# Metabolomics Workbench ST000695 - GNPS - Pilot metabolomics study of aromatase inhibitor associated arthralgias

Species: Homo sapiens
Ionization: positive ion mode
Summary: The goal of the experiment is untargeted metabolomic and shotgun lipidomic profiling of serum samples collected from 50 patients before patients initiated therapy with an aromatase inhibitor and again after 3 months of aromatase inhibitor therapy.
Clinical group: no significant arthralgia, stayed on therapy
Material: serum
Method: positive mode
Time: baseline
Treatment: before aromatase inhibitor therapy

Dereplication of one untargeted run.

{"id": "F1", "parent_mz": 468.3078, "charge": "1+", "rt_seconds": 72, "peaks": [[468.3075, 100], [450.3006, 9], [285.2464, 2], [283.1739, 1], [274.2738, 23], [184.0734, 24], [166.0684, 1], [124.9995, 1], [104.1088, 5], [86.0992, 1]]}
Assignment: [M+H]+ of C22H46NO7P. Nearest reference: LPC 14:0; the fit is partial. Branching and the place of the chain on the backbone are not determined.
Peaks: m/z 124.9995 C2H6O4P+; m/z 184.0734 C5H15NO4P+; m/z 450.3006 C22H45NO6P+ (H2O lost); m/z 468.3075 C22H47NO7P+ precursor

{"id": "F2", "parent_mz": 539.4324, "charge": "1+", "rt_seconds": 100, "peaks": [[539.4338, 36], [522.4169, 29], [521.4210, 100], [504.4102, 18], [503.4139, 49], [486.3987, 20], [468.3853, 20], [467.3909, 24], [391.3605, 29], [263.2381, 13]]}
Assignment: Tentative composition C32H59O6+.
Peaks: m/z 263.2381 C18H31O+; m/z 391.3605 C26H47O2+; m/z 467.3909 C32H51O2+ (H8O4 lost); m/z 503.4139 C32H55O4+ (2 H2O lost); m/z 521.4210 C32H57O5+ (H2O lost); m/z 539.4338 C32H59O6+ precursor
Structure candidates for C32H58O6 [M+H]+, most likely first: 13,20-dioxodotriacontanedioic acid, O=C(O)CCCCCCCCCCCC(=O)CCCCCCC(=O)CCCCCCCCCCCC(=O)O, p=10%; other, p=90%

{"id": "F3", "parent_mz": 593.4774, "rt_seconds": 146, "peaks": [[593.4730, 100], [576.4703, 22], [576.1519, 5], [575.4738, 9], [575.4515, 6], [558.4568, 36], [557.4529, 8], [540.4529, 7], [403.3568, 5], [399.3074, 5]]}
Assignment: No confident match or formula.

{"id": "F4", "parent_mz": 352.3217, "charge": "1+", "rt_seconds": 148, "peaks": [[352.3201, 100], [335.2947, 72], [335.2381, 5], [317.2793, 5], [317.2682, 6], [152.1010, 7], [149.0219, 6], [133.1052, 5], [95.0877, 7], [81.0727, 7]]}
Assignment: The ion is C22H42NO2+.
Peaks: m/z 335.2947 C22H39O2+ (NH3 lost); m/z 352.3201 C22H42NO2+ precursor

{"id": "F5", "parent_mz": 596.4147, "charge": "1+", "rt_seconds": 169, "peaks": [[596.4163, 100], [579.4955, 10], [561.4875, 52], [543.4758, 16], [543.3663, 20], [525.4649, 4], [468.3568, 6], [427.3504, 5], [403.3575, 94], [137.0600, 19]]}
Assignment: C33H58NO8+; most likely C33H54O8 as [M+NH4]+. No structure assigned.
Peaks: m/z 137.0600 C8H9O2+; m/z 403.3575 C27H47O2+; m/z 468.3568 C23H50NO8+; m/z 543.3663 C33H51O6+ (2 H2O + NH3 lost); m/z 596.4163 C33H58NO8+ precursor

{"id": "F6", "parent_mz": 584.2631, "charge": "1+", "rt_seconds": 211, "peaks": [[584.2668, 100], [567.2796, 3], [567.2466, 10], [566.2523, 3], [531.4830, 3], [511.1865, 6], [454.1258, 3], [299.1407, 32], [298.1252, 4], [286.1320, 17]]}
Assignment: Formula C28H34FN7O6 ([M+H]+), rings plus double bonds: 15. No structure assigned.
Peaks: m/z 454.1258 C20H17FN7O5+; m/z 511.1865 C25H26FN5O6+•; m/z 566.2523 C28H33FN7O5+ (H2O lost); m/z 584.2668 C28H35FN7O6+ precursor

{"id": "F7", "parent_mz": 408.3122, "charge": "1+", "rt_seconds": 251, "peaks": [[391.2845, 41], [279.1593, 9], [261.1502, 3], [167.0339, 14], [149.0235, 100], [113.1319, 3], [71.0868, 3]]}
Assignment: C24H42NO4+; most likely C24H38O4 as [M+NH4]+. No structure assigned. Likely class: Benzene and substituted derivatives.
Peaks: m/z 149.0235 C8H5O3+; m/z 167.0339 C8H7O4+; m/z 279.1593 C16H23O4+; m/z 391.2845 C24H39O4+ (NH3 lost)
Structure candidates for C24H38O4 [M+NH4]+, most likely first: Bis(2-ethylhexyl) terephthalate, CCCCC(CC)COC(=O)c1ccc(C(=O)OCC(CC)CCCC)cc1, p=43%; bis(2-ethylhexyl) benzene-1,3-dicarboxylate, CCCCC(CC)COC(=O)c1cccc(C(=O)OCC(CC)CCCC)c1, p=5%; other, p=52%

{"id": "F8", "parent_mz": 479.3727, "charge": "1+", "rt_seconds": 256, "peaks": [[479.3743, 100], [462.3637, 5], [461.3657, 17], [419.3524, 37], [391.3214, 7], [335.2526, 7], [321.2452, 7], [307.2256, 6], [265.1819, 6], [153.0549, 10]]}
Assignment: The ion is C29H51O5+.
Peaks: m/z 153.0549 C8H9O3+; m/z 265.1819 C16H25O3+; m/z 307.2256 C19H31O3+; m/z 321.2452 C20H33O3+; m/z 391.3214 C25H43O3+ (C4H8O2 lost); m/z 419.3524 C27H47O3+ (C2H4O2 lost); m/z 461.3657 C29H49O4+ (H2O lost); m/z 479.3743 C29H51O5+ precursor

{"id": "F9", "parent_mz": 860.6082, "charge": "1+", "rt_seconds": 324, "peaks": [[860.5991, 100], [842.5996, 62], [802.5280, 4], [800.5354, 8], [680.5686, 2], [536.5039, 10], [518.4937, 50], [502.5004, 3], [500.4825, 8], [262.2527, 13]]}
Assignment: Level 3: C46H85NO13 | [M+H]+ | Hex2Cer 18:2;O2/16:0 or isomer. Double-bond positions are not determined.
Peaks: m/z 262.2527 C18H32N+; m/z 500.4825 C34H62NO+; m/z 502.5004 C34H64NO+; m/z 518.4937 C34H64NO2+; m/z 536.5039 C34H66NO3+; m/z 842.5996 C46H84NO12+ (H2O lost)

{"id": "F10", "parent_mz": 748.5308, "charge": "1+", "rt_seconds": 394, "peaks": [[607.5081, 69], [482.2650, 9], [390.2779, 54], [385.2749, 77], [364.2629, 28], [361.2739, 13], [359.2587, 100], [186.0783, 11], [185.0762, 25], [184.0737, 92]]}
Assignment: The ion is C43H75NO7P+. Likely class: Glycerophospholipids.
Peaks: m/z 184.0737 C5H15NO4P+; m/z 359.2587 C23H35O3+; m/z 361.2739 C23H37O3+; m/z 482.2650 C25H41NO6P+

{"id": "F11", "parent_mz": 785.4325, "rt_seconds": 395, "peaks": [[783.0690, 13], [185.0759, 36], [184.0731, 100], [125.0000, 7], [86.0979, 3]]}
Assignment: Unassigned.

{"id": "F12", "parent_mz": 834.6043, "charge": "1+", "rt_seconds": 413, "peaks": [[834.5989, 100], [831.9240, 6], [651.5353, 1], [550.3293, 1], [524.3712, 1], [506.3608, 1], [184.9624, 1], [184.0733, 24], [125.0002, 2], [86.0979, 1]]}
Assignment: Fragments are those of a phosphatidylcholine. Mass fits PC 40:6, C48H84NO8P, as [M+H]+. Only the total of carbons and double bonds is known.
Peaks: m/z 125.0002 C2H6O4P+; m/z 184.0733 C5H15NO4P+; m/z 834.5989 C48H85NO8P+ precursor

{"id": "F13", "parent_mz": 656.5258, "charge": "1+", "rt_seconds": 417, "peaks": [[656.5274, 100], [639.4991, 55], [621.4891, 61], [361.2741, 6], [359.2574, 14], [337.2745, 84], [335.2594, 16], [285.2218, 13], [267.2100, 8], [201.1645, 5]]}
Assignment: Fragments are those of a diacylglycerol. Mass fits DG 38:7, C41H66O5, as [M+NH4]+. Only the total of carbons and double bonds is known.
Peaks: m/z 201.1645 C15H21+; m/z 267.2100 C20H27+; m/z 285.2218 C20H29O+; m/z 335.2594 C21H35O3+; m/z 337.2745 C21H37O3+; m/z 359.2574 C23H35O3+; m/z 361.2741 C23H37O3+; m/z 621.4891 C41H65O4+ (H2O + NH3 lost); m/z 639.4991 C41H67O5+ (NH3 lost); m/z 656.5274 C41H70NO5+ precursor

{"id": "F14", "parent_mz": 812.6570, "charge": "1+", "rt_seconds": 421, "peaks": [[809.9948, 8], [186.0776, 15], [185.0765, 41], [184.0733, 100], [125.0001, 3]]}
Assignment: Level 4: C47H91NO7P+.
Peaks: m/z 184.0733 C5H15NO4P+

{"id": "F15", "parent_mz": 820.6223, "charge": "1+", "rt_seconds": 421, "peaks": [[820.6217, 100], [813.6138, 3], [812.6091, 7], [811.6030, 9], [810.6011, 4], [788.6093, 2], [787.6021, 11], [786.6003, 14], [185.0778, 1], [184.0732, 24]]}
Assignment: [M+H]+ of PC O-40:6, C48H86NO7P (rule-based lipid annotation).
Peaks: m/z 184.0732 C5H15NO4P+; m/z 820.6217 C48H87NO7P+ precursor

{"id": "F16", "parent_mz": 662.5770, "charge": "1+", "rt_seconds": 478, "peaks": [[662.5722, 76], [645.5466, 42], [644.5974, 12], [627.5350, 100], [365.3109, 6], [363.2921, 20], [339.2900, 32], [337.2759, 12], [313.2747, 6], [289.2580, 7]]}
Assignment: C41H76NO5+; most likely C41H72O5 as [M+NH4]+. No structure assigned.
Peaks: m/z 313.2747 C19H37O3+; m/z 337.2759 C21H37O3+; m/z 339.2900 C21H39O3+; m/z 363.2921 C23H39O3+; m/z 627.5350 C41H71O4+ (H2O + NH3 lost); m/z 645.5466 C41H73O5+ (NH3 lost); m/z 662.5722 C41H76NO5+ precursor

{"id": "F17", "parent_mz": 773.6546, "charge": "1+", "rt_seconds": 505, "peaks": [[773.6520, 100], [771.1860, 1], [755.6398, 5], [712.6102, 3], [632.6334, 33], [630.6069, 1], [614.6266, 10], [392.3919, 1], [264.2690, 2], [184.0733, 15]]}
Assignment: The ion is C44H90N2O6P+.
Peaks: m/z 184.0733 C5H15NO4P+; m/z 264.2690 C18H34N+; m/z 614.6266 C42H80NO+; m/z 632.6334 C42H82NO2+; m/z 755.6398 C44H88N2O5P+ (H2O lost); m/z 773.6520 C44H90N2O6P+ precursor

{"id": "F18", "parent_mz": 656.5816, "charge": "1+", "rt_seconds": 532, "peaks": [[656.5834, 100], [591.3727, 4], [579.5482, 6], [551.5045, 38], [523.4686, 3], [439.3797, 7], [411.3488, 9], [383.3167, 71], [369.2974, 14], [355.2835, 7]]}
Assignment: C39H78NO6+; most likely C39H74O6 as [M+NH4]+. No structure assigned. Likely class: Glycerolipids.
Peaks: m/z 355.2835 C21H39O4+; m/z 383.3167 C23H43O4+; m/z 411.3488 C25H47O4+; m/z 439.3797 C27H51O4+; m/z 551.5045 C35H67O4+; m/z 656.5834 C39H78NO6+ precursor

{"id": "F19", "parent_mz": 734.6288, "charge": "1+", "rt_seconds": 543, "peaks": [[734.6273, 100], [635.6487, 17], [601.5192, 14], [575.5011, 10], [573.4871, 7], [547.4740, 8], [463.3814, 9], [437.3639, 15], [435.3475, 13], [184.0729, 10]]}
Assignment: Level 4: C45H84NO6+.
Peaks: m/z 184.0729 C9H12O4+•; m/z 435.3475 C27H47O4+; m/z 437.3639 C27H49O4+; m/z 463.3814 C29H51O4+; m/z 547.4740 C35H63O4+; m/z 573.4871 C37H65O4+; m/z 575.5011 C37H67O4+; m/z 601.5192 C39H69O4+; m/z 734.6273 C45H84NO6+ precursor

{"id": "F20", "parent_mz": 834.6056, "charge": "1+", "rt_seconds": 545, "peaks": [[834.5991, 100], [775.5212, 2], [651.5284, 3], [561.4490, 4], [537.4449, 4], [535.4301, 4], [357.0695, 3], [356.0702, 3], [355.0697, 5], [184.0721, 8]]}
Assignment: Level 3: PC 40:6 | C48H84NO8P | [M+H]+. Sum composition; the individual chains are not resolved.
Peaks: m/z 535.4301 C33H60O3P+; m/z 537.4449 C33H62O3P+; m/z 561.4490 C35H61O5+; m/z 834.5991 C48H85NO8P+ precursor

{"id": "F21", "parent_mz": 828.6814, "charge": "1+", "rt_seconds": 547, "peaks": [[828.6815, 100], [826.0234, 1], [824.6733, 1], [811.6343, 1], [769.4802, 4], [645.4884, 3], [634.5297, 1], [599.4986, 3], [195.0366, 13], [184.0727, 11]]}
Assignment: [M+H]+ of PC O-40:2, C48H94NO7P (rule-based lipid annotation).
Peaks: m/z 184.0727 C5H15NO4P+; m/z 645.4884 C36H70O7P+; m/z 828.6815 C48H95NO7P+ precursor

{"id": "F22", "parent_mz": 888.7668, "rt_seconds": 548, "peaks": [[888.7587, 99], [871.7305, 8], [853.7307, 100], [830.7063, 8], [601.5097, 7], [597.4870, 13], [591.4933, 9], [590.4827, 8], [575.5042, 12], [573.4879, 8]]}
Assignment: Unknown.

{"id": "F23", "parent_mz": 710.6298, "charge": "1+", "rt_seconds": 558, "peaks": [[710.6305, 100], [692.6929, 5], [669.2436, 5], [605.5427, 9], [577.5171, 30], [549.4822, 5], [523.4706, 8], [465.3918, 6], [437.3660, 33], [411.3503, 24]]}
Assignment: The ion is C43H84NO6+. Likely class: Glycerolipids.
Peaks: m/z 411.3503 C25H47O4+; m/z 437.3660 C27H49O4+; m/z 465.3918 C29H53O4+; m/z 523.4706 C33H63O4+; m/z 577.5171 C37H69O4+; m/z 605.5427 C38H71NO4+•; m/z 710.6305 C43H84NO6+ precursor

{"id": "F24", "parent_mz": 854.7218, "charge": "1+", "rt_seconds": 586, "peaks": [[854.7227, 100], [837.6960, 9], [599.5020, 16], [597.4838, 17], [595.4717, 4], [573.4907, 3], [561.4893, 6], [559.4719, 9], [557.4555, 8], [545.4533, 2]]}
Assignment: Lipid: TG 51:6 (C54H92O6, [M+NH4]+).
Peaks: m/z 557.4555 C36H61O4+; m/z 559.4719 C36H63O4+; m/z 561.4893 C36H65O4+; m/z 573.4907 C37H65O4+; m/z 595.4717 C39H63O4+; m/z 599.5020 C39H67O4+; m/z 837.6960 C54H93O6+ (NH3 lost); m/z 854.7227 C54H96NO6+ precursor

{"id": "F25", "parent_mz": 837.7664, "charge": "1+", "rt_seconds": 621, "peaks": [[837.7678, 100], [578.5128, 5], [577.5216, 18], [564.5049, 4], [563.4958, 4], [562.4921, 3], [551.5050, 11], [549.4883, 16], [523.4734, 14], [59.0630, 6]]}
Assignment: The ion is C51H101N2O6+. This ion alone may not settle the call.
Peaks: m/z 523.4734 C33H63O4+; m/z 551.5050 C35H67O4+; m/z 563.4958 C35H65NO4+•; m/z 577.5216 C37H69O4+; m/z 578.5128 C36H68NO4+; m/z 837.7678 C51H101N2O6+ precursor

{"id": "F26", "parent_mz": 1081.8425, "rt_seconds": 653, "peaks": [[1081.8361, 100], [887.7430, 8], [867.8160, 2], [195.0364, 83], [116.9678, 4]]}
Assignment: Not annotated.

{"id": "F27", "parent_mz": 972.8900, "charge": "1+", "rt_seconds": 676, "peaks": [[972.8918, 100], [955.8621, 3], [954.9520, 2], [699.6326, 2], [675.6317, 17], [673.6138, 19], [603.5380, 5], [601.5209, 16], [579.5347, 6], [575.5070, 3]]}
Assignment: C62H118NO6+; most likely C62H114O6 as [M+NH4]+. No structure assigned.
Peaks: m/z 575.5070 C37H67O4+; m/z 579.5347 C37H71O4+; m/z 601.5209 C39H69O4+; m/z 603.5380 C39H71O4+; m/z 673.6138 C44H81O4+; m/z 675.6317 C44H83O4+; m/z 699.6326 C46H83O4+; m/z 972.8918 C62H118NO6+ precursor

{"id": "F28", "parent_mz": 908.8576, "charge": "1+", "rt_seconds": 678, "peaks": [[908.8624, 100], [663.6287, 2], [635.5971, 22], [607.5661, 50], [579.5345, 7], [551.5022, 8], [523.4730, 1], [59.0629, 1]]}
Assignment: Tentative composition C57H114NO6+.
Peaks: m/z 551.5022 C35H67O4+; m/z 579.5345 C37H71O4+; m/z 607.5661 C39H75O4+; m/z 635.5971 C41H79O4+; m/z 908.8624 C57H114NO6+ precursor

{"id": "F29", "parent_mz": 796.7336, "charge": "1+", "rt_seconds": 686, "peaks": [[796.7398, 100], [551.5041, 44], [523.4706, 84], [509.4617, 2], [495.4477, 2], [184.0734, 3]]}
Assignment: C49H98NO6+; most likely C49H94O6 as [M+NH4]+. No structure assigned.
Peaks: m/z 523.4706 C33H63O4+; m/z 551.5041 C35H67O4+; m/z 796.7398 C49H98NO6+ precursor

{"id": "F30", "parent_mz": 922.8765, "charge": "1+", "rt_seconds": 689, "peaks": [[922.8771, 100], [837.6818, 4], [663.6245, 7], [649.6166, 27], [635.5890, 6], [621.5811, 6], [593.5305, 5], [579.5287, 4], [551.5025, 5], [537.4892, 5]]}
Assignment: The ion is C58H116NO6+.
Peaks: m/z 537.4892 C34H65O4+; m/z 551.5025 C35H67O4+; m/z 621.5811 C40H77O4+; m/z 649.6166 C42H81O4+; m/z 922.8771 C58H116NO6+ precursor

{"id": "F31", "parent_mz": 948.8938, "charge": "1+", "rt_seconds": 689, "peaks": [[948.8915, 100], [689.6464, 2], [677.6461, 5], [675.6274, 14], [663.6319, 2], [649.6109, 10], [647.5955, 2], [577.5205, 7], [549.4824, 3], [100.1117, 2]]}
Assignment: The ion is C60H118NO6+.
Peaks: m/z 577.5205 C37H69O4+; m/z 647.5955 C42H79O4+; m/z 649.6109 C42H81O4+; m/z 663.6319 C43H83O4+; m/z 675.6274 C44H83O4+; m/z 677.6461 C44H85O4+; m/z 689.6464 C45H85O4+; m/z 948.8915 C60H118NO6+ precursor

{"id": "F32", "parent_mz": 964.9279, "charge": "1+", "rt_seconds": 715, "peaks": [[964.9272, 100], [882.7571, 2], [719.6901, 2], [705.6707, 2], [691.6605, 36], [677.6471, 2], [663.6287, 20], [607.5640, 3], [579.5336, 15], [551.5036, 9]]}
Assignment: Level 3: TG 58:0 | C61H118O6 | [M+NH4]+. Only the total of carbons and double bonds is known.
Peaks: m/z 551.5036 C35H67O4+; m/z 579.5336 C37H71O4+; m/z 607.5640 C39H75O4+; m/z 663.6287 C43H83O4+; m/z 677.6471 C44H85O4+; m/z 691.6605 C45H87O4+; m/z 719.6901 C47H91O4+; m/z 964.9272 C61H122NO6+ precursor
